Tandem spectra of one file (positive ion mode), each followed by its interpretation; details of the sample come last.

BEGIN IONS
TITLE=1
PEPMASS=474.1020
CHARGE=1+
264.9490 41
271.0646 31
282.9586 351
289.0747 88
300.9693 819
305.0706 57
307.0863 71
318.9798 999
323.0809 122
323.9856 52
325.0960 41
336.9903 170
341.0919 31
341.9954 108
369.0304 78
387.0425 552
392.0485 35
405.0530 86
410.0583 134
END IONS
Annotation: Unknown. RT 387 s.

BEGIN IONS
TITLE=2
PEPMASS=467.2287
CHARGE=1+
85.0290 245 C4H5O2+
109.1017 320 C8H13+
127.0390 221 C6H7O3+
189.0399 129 C7H9O6+
201.1637 146 C15H21+
203.1436 180 C14H19O+
215.1801 515 C16H23+
219.1745 999 C15H23O+
229.1583 207 C16H21O+
231.1744 697 C16H23O+
243.1744 367 C17H23O+
261.1850 353 C17H25O2+
273.1850 146 C18H25O2+ (C6H10O7 lost)
285.1845 186 C19H25O2+ (C5H10O7 lost)
309.1852 423 C21H25O2+ (C3H10O7 lost)
327.1956 475 C21H27O3+ (C3H8O6 lost)
363.2168 339 C21H31O5+ (C3H4O4 lost)
381.2284 232 C21H33O6+ (C3H2O3 lost)
405.2287 191 C23H33O6+ (CH2O3 lost)
431.2063 263 C24H31O7+ (2 H2O lost)
449.2162 340
467.2280 895 precursor
END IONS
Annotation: Ion formula probably C24H35O9+. Estimated probability 0.76. RT 397 s.

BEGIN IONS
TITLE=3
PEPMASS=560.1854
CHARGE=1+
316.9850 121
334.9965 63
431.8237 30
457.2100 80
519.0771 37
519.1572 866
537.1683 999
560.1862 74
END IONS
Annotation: Unassigned. RT 401 s.

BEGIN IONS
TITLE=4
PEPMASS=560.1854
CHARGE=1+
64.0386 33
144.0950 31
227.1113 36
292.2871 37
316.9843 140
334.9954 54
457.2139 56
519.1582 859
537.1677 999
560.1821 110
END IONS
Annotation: Not annotated. RT 401 s.

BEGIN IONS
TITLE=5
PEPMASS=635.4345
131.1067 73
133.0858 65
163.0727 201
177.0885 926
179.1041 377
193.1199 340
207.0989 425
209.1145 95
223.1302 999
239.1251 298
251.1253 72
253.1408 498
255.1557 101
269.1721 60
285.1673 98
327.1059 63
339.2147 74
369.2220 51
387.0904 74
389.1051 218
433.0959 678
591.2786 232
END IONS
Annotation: Not annotated. RT 445 s.

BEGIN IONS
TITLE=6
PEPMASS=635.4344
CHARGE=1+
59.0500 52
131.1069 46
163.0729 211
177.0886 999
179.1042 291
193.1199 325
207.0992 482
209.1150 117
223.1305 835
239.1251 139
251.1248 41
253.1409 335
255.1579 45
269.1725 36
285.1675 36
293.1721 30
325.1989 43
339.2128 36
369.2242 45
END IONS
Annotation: Unknown. RT 453 s.

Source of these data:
Organism or sample type: Petasites hybridus
Mass spectrometer: Orbitrap Fusion
Run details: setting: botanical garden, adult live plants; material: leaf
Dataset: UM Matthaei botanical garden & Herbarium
